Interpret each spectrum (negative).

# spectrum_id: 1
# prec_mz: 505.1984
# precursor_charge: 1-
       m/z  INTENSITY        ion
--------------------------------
    73.029         44  C3H5O2-
   117.019         98  C4H5O4-
   202.079         85
   315.186         35 C22H23N2-
   459.192        100 C27H27N2O5- loss of CH2O2
//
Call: Level 4: C28H29N2O7-.

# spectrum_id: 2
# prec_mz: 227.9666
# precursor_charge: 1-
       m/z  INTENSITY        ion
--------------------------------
    78.919        100      Br-
   181.072          9
   182.075         18
   183.977          8 C7H7BrN- loss of CO2
   202.079         17
   227.966         95 precursor
//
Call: C8H7BrNO2-; most likely C8H8BrNO2 as [M-H]-. No structure assigned.

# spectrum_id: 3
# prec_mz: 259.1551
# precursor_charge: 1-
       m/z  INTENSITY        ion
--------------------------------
    59.014          2
   155.144          3 C10H19O-
   197.155         73 C12H21O2- loss of CH2O3
   197.179          1
   199.134         58 C11H19O3- loss of C2H4O2
   202.079         20
   203.082          4
   215.166          2
   241.145         11 C13H21O4- loss of H2O
   259.155        100 precursor
//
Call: Ion formula C13H23O5-; adduct and structure open.

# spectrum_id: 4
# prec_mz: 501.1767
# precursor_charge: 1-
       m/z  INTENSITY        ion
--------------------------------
   202.079          4
   254.058         58 C15H10O4-•
   255.063          3
   305.081          4
   311.165          4 C20H23O3-
   333.076          3
   355.155          6 C21H23O5-
   361.071         39
   362.078          9
   367.191         14 C23H27O4-
   411.181         14 C24H27O6- loss of C2H2O4
   455.171        100 C25H27O8- loss of CH2O2
   456.174          5
   501.179         40 precursor
//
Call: Ion formula C26H29O10-; adduct and structure open.

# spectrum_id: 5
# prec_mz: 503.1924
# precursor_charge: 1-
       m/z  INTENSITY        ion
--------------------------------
    71.014          5  C3H3O2-
    73.029         38  C3H5O2-
   117.019        100  C4H5O4-
   202.079         29
   203.083          5
   269.192          5 C19H25O-
   313.181         61 C20H25O3-
   357.172          8 C21H25O5-
   369.207         13 C23H29O4-
   411.180          6 C24H27O6- loss of C2H4O4
   413.197         13 C24H29O6- loss of C2H2O4
   457.187         69 C25H29O8- loss of CH2O2
//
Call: Ion formula C26H31O10-; adduct and structure open.

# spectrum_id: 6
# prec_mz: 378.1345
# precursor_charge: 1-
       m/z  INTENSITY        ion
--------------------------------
   147.033          3
   148.040          8 C8H6NO2-
   175.027         37 C9H5NO3-•
   176.035        100 C9H6NO3-
   202.079          2
   309.064         33 C17H11NO5-•
//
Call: Ion formula C22H20NO5-; adduct and structure open. This ion alone may not settle the call.

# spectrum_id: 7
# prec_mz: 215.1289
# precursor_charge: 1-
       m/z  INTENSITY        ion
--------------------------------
   153.129          1
   171.139         57 C10H19O2- loss of CO2
   172.143          1
   197.118          6 C11H17O3- loss of H2O
   202.079          6
   203.083          1
   215.129        100 precursor
//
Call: Ion formula C11H19O4-; adduct and structure open.

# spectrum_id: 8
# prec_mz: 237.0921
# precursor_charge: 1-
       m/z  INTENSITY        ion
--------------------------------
    91.055         21    C7H7-
   115.055        100    C9H7-
   191.087         37 C15H11- loss of CH2O2
   193.102         63 C15H13- loss of CO2
   202.079         32
   237.092         25 precursor
//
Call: Ion formula C16H13O2-; adduct and structure open.

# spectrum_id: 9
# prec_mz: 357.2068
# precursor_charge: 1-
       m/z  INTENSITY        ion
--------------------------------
   202.079          8
   297.186         26 C20H25O2- loss of C2H4O2
   325.181         18 C21H25O3- loss of CH4O
   357.207        100 precursor
//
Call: Ion formula C22H29O4-; adduct and structure open.

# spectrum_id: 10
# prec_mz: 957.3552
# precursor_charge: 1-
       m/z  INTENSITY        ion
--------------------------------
   117.019          2
   202.079          7
   203.083          1
   267.176          2
   305.191          1
   311.166          3
   323.203          2
   355.156          3
   367.192          8 C23H27O4-
   411.181          5 C24H27O6-
   455.171         52 C25H27O8-
   456.174          3
   501.177        100 C26H29O10-
   502.180          6
   911.343          3
//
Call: Ion formula C51H57O18-; adduct and structure open. This ion alone may not settle the call.

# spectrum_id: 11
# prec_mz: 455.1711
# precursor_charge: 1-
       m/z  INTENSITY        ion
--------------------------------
    73.029          8  C3H5O2-
   117.019         22  C4H5O4-
   135.081          7  C9H11O-
   151.076          6 C9H11O2-
   161.097         11 C11H13O-
   189.128          9 C13H17O-
   202.079         10
   233.119          6 C14H17O3-
   235.113          8 C17H15O-
   249.129          7 C18H17O-
   251.145          6 C18H19O-
   265.160          8 C19H21O-
   267.175         17 C19H23O-
   305.191          8 C22H25O-
   308.178          6
   309.149          9 C20H21O3-
   311.165         38 C20H23O3-
   323.202         13 C22H27O2-
   355.155         35 C21H23O5-
   367.191        100 C23H27O4- loss of C2O4
   411.181         64 C24H27O6- loss of CO2
   455.171         50 precursor
//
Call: Ion formula C25H27O8-; adduct and structure open. Class: Furopyrans.

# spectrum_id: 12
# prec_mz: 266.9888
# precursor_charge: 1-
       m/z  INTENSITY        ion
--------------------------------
    79.957          6
   108.022         50 C6H4O2-•
   126.996          2 C6H4ClO-
   155.989          9 C6H4O3S-•
   202.079          4
   266.989        100 precursor
//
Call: C12H8ClO3S-; most likely C12H9ClO3S as [M-H]-. No structure assigned.
Candidates for C12H9ClO3S [M-H]-, with the chance of each: 4-(4-chlorophenyl)sulfonylphenol, O=S(=O)(c1ccc(O)cc1)c1ccc(Cl)cc1: 0.16; 2-(4-chlorophenyl)sulfonylphenol, O=S(=O)(c1ccc(Cl)cc1)c1ccccc1O (in silico): 0.04; not listed: 0.80

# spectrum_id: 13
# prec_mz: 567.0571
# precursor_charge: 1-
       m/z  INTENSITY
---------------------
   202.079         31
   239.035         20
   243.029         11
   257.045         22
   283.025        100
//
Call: Ion formula C30H15O12-; adduct and structure open. Class: Anthracenes.

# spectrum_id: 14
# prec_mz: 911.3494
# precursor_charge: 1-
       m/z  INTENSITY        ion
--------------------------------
   117.019          2
   202.079          2
   265.159          1
   267.175          3
   305.191          1
   311.165          4 C20H23O3-
   323.202          2
   355.155          5 C21H23O5-
   367.191         11 C23H27O4-
   411.181         13 C24H27O6-
   455.171        100 C25H27O8-
   456.174          7
   911.350         27 precursor
//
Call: Ion formula C50H55O16-; adduct and structure open.

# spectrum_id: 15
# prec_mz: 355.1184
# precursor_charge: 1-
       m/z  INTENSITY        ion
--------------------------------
   177.019        100  C9H5O4-
   177.092         74 C11H13O2-
   202.079         18
   293.118         36 C19H17O3- loss of CH2O3
   311.129         98 C19H19O4- loss of CO2
   355.116         39 precursor
//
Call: Ion formula C20H19O6-; adduct and structure open.

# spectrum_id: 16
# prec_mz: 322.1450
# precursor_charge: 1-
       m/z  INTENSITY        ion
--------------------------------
    91.055         19    C7H7-
   142.066        100  C10H8N-
   156.082          2
   168.082          2
   186.092         13 C12H12NO-
   202.079          7
   207.118         18  C16H15-
   232.113          7 C17H14N- loss of C3H6O3
   234.129         14 C17H16N- loss of C3H4O3
   260.145          7 C19H18N- loss of CH2O3
   278.155          7 C19H20NO- loss of CO2
   322.145          5 precursor
//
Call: Ion formula C20H20NO3-; adduct and structure open.

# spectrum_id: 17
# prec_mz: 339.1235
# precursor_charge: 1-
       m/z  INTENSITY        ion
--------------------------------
   107.050          2   C7H7O-
   161.024          1
   175.076          5 C11H11O2-
   177.092         22 C11H13O2-
   187.077          1 C12H11O2-
   202.079          5
   203.082          1
   225.056          2 C14H9O3-
   251.145          1 C18H19O- loss of C2O4
   277.123          2 C19H17O2- loss of CH2O3
   295.134          8 C19H19O3- loss of CO2
   339.124        100 precursor
//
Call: C20H19O5-; most likely C20H20O5 as [M-H]-. No structure assigned.

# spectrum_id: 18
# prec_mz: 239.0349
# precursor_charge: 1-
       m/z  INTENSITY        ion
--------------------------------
   183.045         22 C12H7O2- loss of C2O2
   187.040          1
   199.040          3
   202.079          3
   211.040          8 C13H7O3- loss of CO
   215.035          5
   227.035          7
   229.050          6
   239.035        100 precursor
//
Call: C14H7O4-; most likely C14H8O4 as [M-H]-. No structure assigned.
Candidates for C14H8O4 [M-H]-, with the chance of each: danthron, O=C1c2cccc(O)c2C(=O)c2c(O)cccc21: 0.12; 1,4-dihydroxyanthraquinone, O=C1c2ccccc2C(=O)c2c(O)ccc(O)c21: 0.08; 1,5-dihydroxyanthraquinone, O=C1c2cccc(O)c2C(=O)c2cccc(O)c21: 0.05; Alizarin, O=C1c2ccccc2C(=O)c2c1ccc(O)c2O: 0.04; not listed: 0.71

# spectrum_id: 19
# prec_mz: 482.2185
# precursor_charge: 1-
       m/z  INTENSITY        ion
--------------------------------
    95.014         11  C5H3O2-
   123.009        100
   124.017         48 C6H4O3-•
   175.027          6
   190.051          6 C10H8NO3-
   193.087          8 C11H13O3-
   202.051          7 C11H8NO3-
   202.079          9
   220.062         78 C11H10NO4-
   344.078         66 C17H14NO7-
   413.148         69 C22H23NO7-•
   482.220          7 precursor
//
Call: Best ion formula, uncertain: C27H32NO7-.

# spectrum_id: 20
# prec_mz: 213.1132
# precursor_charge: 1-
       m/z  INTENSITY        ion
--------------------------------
   169.123        100 C10H17O2- loss of CO2
   202.079          7
   213.113         69 precursor
//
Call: C11H17O4-; most likely C11H18O4 as [M-H]-. No structure assigned.

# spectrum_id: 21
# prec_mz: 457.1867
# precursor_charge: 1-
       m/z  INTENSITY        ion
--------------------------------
    71.014          2
    73.030         12  C3H5O2-
   117.019         78  C4H5O4-
   202.079          3
   254.167          2
   269.191          4 C19H25O-
   297.150          1
   313.181         69 C20H25O3-
   314.184          2
   325.218          2
   333.186          1
   351.199          2
   357.170         11 C21H25O5-
   369.208         14
   411.181          6 C24H27O6- loss of CH2O2
   413.197         14 C24H29O6- loss of CO2
   439.174          1
   457.187        100 precursor
//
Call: Ion formula C25H29O8-; adduct and structure open.

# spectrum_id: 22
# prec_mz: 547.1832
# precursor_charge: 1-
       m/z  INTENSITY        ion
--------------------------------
    72.993        100   C2HO3-
    91.004         14  C2H3O4-
   176.035         13
   202.079         15
   478.095         11
//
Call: Ion formula C27H31O12-; adduct and structure open. This ion alone may not settle the call.

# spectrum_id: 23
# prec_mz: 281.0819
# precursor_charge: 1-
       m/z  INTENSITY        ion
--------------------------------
    91.055         20    C7H7-
   115.055        100    C9H7-
   191.086         38 C15H11- loss of C2H2O4
   193.102         85 C15H13- loss of C2O4
   237.092         68 C16H13O2- loss of CO2
//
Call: C17H13O4-; most likely C17H14O4 as [M-H]-. No structure assigned.
Candidates for C17H14O4 [M-H]-, with the chance of each: O=C(O)C(Cc1ccccc1)=C(C(=O)O)c1ccccc1 (in silico): 0.08; O=C(O)c1ccc(C2CC2c2ccccc2)c(C(=O)O)c1: 0.06; 2,2-diphenylcyclopropane-1,1-dicarboxylic acid, O=C(O)C1(C(=O)O)CC1(c1ccccc1)c1ccccc1: 0.04; 2,3-diphenylcyclopropane-1,1-dicarboxylic acid, O=C(O)C1(C(=O)O)C(c2ccccc2)C1c1ccccc1: 0.04; not listed: 0.78

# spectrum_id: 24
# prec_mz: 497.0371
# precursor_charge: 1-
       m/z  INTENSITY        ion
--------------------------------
    95.014          8  C5H3O2-
   108.022         22 C6H4O2-•
   123.009         47
   124.017          8 C6H4O3-•
   134.037          9 C8H6O2-•
   151.040         13  C8H7O3-
   155.989          6 C6H4O3S-•
   189.092         13
   202.079          6
   233.028         11 C12H9O3S-
   248.016          5
   324.047          5
   325.054         55 C18H13O4S-
   340.041         14 C18H12O5S-•
   389.016         36 C18H13O6S2-
   479.171          8
   480.175         10
   497.038        100 precursor
//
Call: C24H17O8S2-; most likely C24H18O8S2 as [M-H]-. No structure assigned. Class: Benzene and substituted derivatives.
Candidates for C24H18O8S2 [M-H]-, with the chance of each: O=S(=O)(c1ccc(-c2ccc(S(=O)(=O)c3cc(O)ccc3O)cc2)cc1)c1cc(O)ccc1O: 0.10; O=S(=O)(c1ccc(O)cc1)c1ccc(Oc2ccc(S(=O)(=O)c3ccc(O)c(O)c3)cc2)cc1 (in silico): 0.06; not listed: 0.84

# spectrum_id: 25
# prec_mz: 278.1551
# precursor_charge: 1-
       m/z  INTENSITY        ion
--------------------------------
    57.035          7   C3H5O-
    91.055         38    C7H7-
   142.066        100  C10H8N-
   186.092         31 C12H12NO- loss of C7H8
   202.079         23
   207.118         46 C16H15- loss of C3H5NO
   234.129         11 C17H16N- loss of C2H4O
   260.145         19 C19H18N- loss of H2O
   278.155         68 precursor
//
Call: Ion formula C19H20NO-; adduct and structure open.
